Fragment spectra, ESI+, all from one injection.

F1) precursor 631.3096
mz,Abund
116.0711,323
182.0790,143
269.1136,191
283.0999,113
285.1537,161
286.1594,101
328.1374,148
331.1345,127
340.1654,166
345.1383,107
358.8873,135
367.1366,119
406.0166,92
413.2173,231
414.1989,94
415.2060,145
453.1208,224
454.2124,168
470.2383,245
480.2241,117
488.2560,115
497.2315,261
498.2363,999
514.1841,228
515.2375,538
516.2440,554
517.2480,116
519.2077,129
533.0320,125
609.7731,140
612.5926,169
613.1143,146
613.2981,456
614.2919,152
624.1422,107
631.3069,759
C28H40FN10O6+ fits the precursor and fragments; [M+H]+ of C28H39FN10O6. Structure not assigned.
Peak formulas, by exact mass: 631.3069 precursor; 613.2981 C28H38FN10O5+ (H2O lost); 516.2440 C23H32N8O6+•; 515.2375 C26H29N9O3+•; 514.1841 C23H25FN7O6+ (C5H15N3 lost); 497.2315 C26H26FN10+ (C2H14O6 lost); 470.2383 C24H32N5O5+ (C4H8FN5O lost); 328.1374 C8H19FN7O6+; 116.0711 C5H10NO2+

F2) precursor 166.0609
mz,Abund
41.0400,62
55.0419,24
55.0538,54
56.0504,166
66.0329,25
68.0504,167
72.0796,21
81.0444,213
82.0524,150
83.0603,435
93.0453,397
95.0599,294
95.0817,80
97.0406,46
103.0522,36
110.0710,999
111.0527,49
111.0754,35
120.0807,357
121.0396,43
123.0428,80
The ion is C7H8N3O2+.
Peak formulas, by exact mass: 121.0396 C6H5N2O+ (CH3NO lost); 110.0710 C5H8N3+ (C2O2 lost); 95.0599 C5H7N2+ (C2HNO2 lost); 93.0453 C5H5N2+ (C2H3NO2 lost); 83.0603 C4H7N2+ (C3HNO2 lost); 81.0444 C4H5N2+ (C3H3NO2 lost); 55.0538 C4H7+ (C3HN3O2 lost)

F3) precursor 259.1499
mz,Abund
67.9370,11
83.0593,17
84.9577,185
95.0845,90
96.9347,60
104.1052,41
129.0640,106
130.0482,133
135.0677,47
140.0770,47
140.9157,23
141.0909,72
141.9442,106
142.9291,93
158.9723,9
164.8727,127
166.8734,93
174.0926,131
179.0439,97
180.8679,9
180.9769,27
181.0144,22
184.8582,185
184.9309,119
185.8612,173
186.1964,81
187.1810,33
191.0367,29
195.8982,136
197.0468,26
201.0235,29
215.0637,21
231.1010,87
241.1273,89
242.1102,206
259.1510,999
No annotation.

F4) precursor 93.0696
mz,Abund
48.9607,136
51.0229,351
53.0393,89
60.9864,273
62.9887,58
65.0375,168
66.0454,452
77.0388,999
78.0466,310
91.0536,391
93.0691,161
The ion is C7H9+.
Peak formulas, by exact mass: 93.0691 precursor; 78.0466 C6H6+•; 77.0388 C6H5+ (CH4 lost); 53.0393 C4H5+ (C3H4 lost); 51.0229 C4H3+ (C3H6 lost)

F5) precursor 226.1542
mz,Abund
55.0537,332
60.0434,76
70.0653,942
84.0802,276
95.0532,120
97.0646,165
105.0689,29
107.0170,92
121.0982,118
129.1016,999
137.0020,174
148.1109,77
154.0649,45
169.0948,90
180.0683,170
The ion is C11H20N3O2+.
Peak formulas, by exact mass: 148.1109 C10H14N+ (CH6N2O2 lost); 129.1016 C6H13N2O+ (C5H7NO lost); 97.0646 C6H9O+ (C5H11N3O lost); 84.0802 C5H10N+ (C6H10N2O2 lost); 70.0653 C4H8N+ (C7H12N2O2 lost); 60.0434 C2H6NO+ (C9H14N2O lost); 55.0537 C4H7+ (C7H13N3O2 lost)
Candidates for C11H19N3O2 [M+H]+, with the chance of each: N-(2-oxoazepan-3-yl)pyrrolidine-2-carboxamide, O=C(NC1CCCCNC1=O)C1CCCN1 0.14; not listed 0.86

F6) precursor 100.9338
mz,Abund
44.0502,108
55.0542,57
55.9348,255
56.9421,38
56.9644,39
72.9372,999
Not annotated.

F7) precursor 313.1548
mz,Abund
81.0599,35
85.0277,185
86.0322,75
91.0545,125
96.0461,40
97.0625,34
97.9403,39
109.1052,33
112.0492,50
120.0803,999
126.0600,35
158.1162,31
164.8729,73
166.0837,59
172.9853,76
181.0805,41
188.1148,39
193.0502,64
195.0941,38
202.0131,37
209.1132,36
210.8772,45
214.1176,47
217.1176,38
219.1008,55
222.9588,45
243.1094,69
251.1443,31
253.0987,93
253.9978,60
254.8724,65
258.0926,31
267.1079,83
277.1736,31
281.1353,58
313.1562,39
C18H21N2O3+; most likely C18H20N2O3 as [M+H]+. No structure assigned.
Peak formulas, by exact mass: 313.1562 precursor; 219.1008 C13H15O3+ (C5H6N2 lost); 120.0803 C8H10N+ (C10H11NO3 lost); 91.0545 C7H7+; 85.0277 C4H5O2+
Candidates for C18H20N2O3 [M+H]+, with the chance of each: Phe-Phe, NC(Cc1ccccc1)C(=O)NC(Cc1ccccc1)C(=O)O 0.34; not listed 0.66

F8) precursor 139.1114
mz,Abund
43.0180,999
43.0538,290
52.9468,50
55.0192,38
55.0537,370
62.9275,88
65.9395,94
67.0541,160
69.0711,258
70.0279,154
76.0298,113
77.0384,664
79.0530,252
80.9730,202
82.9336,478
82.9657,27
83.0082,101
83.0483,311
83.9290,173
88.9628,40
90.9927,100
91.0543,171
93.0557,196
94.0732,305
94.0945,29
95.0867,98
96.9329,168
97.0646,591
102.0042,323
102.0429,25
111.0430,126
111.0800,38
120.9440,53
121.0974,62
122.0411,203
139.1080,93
The ion is C9H15O+.
Peak formulas, by exact mass: 97.0646 C6H9O+ (C3H6 lost); 91.0543 C7H7+ (C2H8O lost); 83.0483 C5H7O+ (C4H8 lost); 77.0384 C6H5+ (C3H10O lost); 67.0541 C5H7+ (C4H8O lost); 55.0537 C4H7+ (C5H8O lost); 43.0538 C3H7+ (C6H8O lost); 43.0180 C2H3O+ (C7H12 lost)

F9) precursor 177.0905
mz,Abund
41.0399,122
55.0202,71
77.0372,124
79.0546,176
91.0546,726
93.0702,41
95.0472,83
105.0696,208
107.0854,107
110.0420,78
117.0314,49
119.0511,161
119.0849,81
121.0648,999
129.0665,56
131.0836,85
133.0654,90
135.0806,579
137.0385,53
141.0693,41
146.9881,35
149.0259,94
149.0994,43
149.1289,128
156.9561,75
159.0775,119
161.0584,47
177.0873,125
The ion is C11H13O2+.
Peak formulas, by exact mass: 141.0693 C11H9+ (2 H2O lost); 135.0806 C9H11O+ (C2H2O lost); 133.0654 C9H9O+ (C2H4O lost); 121.0648 C8H9O+ (C3H4O lost); 119.0849 C9H11+ (C2H2O2 lost); 107.0854 C8H11+ (C3H2O2 lost); 105.0696 C8H9+ (C3H4O2 lost); 93.0702 C7H9+ (C4H4O2 lost); 91.0546 C7H7+ (C4H6O2 lost); 79.0546 C6H7+ (C5H6O2 lost)
Candidates for C11H12O2 [M+H]+, with the chance of each: 3-(4-methoxyphenyl)-2-methylprop-2-enal, COc1ccc(C=C(C)C=O)cc1 0.07; 7-Methoxy-3,4-dihydro-1(2H)-naphthalenone, COc1ccc2c(c1)C(=O)CCC2 0.05; not listed 0.88

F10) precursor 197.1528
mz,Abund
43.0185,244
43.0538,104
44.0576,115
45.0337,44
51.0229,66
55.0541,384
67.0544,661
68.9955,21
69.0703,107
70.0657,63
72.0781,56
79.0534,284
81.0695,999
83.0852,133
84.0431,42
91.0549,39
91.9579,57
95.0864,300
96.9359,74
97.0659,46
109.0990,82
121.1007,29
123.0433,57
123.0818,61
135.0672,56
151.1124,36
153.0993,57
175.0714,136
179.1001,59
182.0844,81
The ion is C12H21O2+.
Peak formulas, by exact mass: 95.0864 C7H11+ (C5H10O2 lost); 83.0852 C6H11+ (C6H10O2 lost); 81.0695 C6H9+ (C6H12O2 lost); 79.0534 C6H7+ (C6H14O2 lost); 69.0703 C5H9+ (C7H12O2 lost); 67.0544 C5H7+ (C7H14O2 lost); 55.0541 C4H7+ (C8H14O2 lost); 51.0229 C4H3+ (C8H18O2 lost); 45.0337 C2H5O+ (C10H16O lost); 43.0538 C3H7+ (C9H14O2 lost); 43.0185 C2H3O+ (C10H18O lost)

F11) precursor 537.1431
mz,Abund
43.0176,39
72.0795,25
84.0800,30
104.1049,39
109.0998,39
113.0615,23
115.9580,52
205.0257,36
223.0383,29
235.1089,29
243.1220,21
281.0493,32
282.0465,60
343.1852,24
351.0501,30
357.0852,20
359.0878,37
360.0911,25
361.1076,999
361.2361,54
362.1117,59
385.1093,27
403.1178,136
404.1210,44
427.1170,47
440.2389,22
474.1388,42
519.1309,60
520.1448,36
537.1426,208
Not annotated.

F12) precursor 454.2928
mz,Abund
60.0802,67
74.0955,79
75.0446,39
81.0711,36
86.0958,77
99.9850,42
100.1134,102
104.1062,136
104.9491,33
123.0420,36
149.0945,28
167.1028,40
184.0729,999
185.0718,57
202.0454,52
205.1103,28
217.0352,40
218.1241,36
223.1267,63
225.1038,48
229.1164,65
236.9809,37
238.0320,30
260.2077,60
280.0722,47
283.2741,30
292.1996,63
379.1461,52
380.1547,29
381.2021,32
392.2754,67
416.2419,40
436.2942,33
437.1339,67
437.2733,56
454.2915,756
[M+H]+ of LPC 13:0, C21H44NO7P (rule-based lipid annotation).
Peak formulas, by exact mass: 454.2915 precursor; 184.0729 C5H15NO4P+; 104.1062 C5H14NO+; 86.0958 C5H12N+; 74.0955 C4H12N+; 60.0802 C3H10N+

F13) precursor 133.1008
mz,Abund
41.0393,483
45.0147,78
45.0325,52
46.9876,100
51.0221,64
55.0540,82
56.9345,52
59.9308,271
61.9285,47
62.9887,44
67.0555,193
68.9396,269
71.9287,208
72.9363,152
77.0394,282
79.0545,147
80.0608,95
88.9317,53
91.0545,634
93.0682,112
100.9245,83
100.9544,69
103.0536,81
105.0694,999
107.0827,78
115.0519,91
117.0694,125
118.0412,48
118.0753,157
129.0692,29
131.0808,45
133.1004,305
The ion is C10H13+.
Peak formulas, by exact mass: 133.1004 precursor; 117.0694 C9H9+ (CH4 lost); 105.0694 C8H9+ (C2H4 lost); 103.0536 C8H7+ (C2H6 lost); 91.0545 C7H7+ (C3H6 lost); 79.0545 C6H7+ (C4H6 lost); 77.0394 C6H5+ (C4H8 lost); 55.0540 C4H7+ (C6H6 lost); 51.0221 C4H3+ (C6H10 lost); 41.0393 C3H5+ (C7H8 lost)

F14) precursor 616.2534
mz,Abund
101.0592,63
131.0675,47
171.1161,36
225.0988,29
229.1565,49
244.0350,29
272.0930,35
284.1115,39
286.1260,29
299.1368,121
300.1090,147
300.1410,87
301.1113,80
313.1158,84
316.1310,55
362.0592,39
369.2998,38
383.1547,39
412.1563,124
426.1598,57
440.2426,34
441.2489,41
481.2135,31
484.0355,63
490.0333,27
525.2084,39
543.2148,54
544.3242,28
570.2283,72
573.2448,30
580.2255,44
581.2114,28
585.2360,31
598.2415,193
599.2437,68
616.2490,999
Level 4: C28H34FN7O8 | [M+H]+.
Peak formulas, by exact mass: 616.2490 precursor; 598.2415 C28H33FN7O7+ (H2O lost); 580.2255 C28H32N6O8+•; 573.2448 C27H34FN6O7+ (HNCO lost); 570.2283 C26H32N7O8+ (C2H3F lost); 441.2489 C24H33N4O4+ (C4H2FN3O4 lost); 426.1598 C26H21FN3O2+ (C2H14N4O6 lost); 412.1563 C15H22N7O7+; 362.0592 C13H10N6O7+•; 313.1158 C9H18FN4O7+; 301.1113 C17H16FNO3+•; 300.1410 C10H18N7O4+; 244.0350 C11H6N3O4+; 229.1565 C9H18FN6+; 171.1161 C13H15+; 101.0592 C5H9O2+

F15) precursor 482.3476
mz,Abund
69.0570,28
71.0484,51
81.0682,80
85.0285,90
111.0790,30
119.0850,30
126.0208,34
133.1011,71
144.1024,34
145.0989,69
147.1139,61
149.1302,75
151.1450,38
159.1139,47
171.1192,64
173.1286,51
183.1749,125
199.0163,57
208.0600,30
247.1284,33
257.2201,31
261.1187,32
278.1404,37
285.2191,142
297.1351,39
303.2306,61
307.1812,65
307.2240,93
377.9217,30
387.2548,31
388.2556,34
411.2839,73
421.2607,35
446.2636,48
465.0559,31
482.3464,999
CAR 20:3;O2, C27H47NO6, [M+H]+; acylcarnitine by its class-specific fragments. Only the carbons, unsaturation and extra oxygens of the chain are known.
Peak formulas, by exact mass: 482.3464 precursor; 303.2306 C20H31O2+ (C7H17NO4 lost); 208.0600 C10H10NO4+; 183.1749 C12H23O+; 144.1024 C7H14NO2+; 133.1011 C10H13+; 119.0850 C9H11+; 85.0285 C4H5O2+; 71.0484 C4H7O+

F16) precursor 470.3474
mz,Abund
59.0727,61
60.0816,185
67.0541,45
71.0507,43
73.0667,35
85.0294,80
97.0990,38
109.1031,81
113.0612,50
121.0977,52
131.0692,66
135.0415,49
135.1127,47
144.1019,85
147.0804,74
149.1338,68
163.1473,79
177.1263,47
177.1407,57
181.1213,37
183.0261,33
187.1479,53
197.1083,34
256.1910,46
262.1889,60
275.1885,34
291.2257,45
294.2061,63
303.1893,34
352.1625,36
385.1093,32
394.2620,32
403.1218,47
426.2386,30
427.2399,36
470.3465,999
[M+H]+ of CAR 19:2;O2, C26H47NO6 (rule-based lipid annotation).
Peak formulas, by exact mass: 470.3465 precursor; 294.2061 C17H28NO3+ (C9H20O3 lost); 256.1910 C14H26NO3+; 187.1479 C14H19+; 181.1213 C11H17O2+; 177.1263 C12H17O+; 163.1473 C12H19+; 147.0804 C10H11O+; 144.1019 C7H14NO2+; 131.0692 C6H11O3+; 67.0541 C5H7+; 60.0816 C3H10N+

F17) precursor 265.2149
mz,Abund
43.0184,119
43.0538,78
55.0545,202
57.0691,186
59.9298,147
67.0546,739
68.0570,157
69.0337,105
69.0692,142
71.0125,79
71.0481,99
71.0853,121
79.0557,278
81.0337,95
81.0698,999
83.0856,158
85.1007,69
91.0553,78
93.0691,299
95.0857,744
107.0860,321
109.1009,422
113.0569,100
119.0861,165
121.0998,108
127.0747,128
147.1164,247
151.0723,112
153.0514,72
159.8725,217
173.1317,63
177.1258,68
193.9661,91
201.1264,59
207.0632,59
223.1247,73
The ion is C17H29O2+.
Peak formulas, by exact mass: 147.1164 C11H15+ (C6H14O2 lost); 127.0747 C7H11O2+ (C10H18 lost); 119.0861 C9H11+ (C8H18O2 lost); 109.1009 C8H13+ (C9H16O2 lost); 107.0860 C8H11+ (C9H18O2 lost); 95.0857 C7H11+ (C10H18O2 lost); 93.0691 C7H9+ (C10H20O2 lost); 85.1007 C6H13+ (C11H16O2 lost); 83.0856 C6H11+ (C11H18O2 lost); 81.0698 C6H9+ (C11H20O2 lost); 81.0337 C5H5O+ (C12H24O lost); 71.0853 C5H11+ (C12H18O2 lost); 71.0481 C4H7O+ (C13H22O lost); 71.0125 C3H3O2+ (C14H26 lost); 69.0692 C5H9+ (C12H20O2 lost); 69.0337 C4H5O+ (C13H24O lost); 67.0546 C5H7+ (C12H22O2 lost); 57.0691 C4H9+; 55.0545 C4H7+; 43.0538 C3H7+; 43.0184 C2H3O+

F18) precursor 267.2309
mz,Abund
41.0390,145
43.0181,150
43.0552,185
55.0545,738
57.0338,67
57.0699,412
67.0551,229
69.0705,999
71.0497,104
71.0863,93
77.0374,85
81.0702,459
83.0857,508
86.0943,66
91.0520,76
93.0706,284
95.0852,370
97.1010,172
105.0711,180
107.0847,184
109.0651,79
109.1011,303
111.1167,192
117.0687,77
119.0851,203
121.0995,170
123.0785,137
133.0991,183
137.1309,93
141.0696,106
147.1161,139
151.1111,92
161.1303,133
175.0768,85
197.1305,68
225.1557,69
The ion is C17H31O2+.
Peak formulas, by exact mass: 151.1111 C10H15O+ (C7H16O lost); 119.0851 C9H11+ (C8H20O2 lost); 117.0687 C9H9+ (C8H22O2 lost); 111.1167 C8H15+ (C9H16O2 lost); 109.1011 C8H13+ (C9H18O2 lost); 109.0651 C7H9O+ (C10H22O lost); 107.0847 C8H11+ (C9H20O2 lost); 97.1010 C7H13+ (C10H18O2 lost); 95.0852 C7H11+ (C10H20O2 lost); 93.0706 C7H9+ (C10H22O2 lost); 83.0857 C6H11+ (C11H20O2 lost); 81.0702 C6H9+ (C11H22O2 lost); 71.0863 C5H11+ (C12H20O2 lost); 71.0497 C4H7O+ (C13H24O lost); 69.0705 C5H9+ (C12H22O2 lost); 67.0551 C5H7+; 57.0699 C4H9+; 57.0338 C3H5O+; 55.0545 C4H7+; 43.0181 C2H3O+; 41.0390 C3H5+

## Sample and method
Species: Homo sapiens
MS platform: 6545 Q-TOF LC/MS
Data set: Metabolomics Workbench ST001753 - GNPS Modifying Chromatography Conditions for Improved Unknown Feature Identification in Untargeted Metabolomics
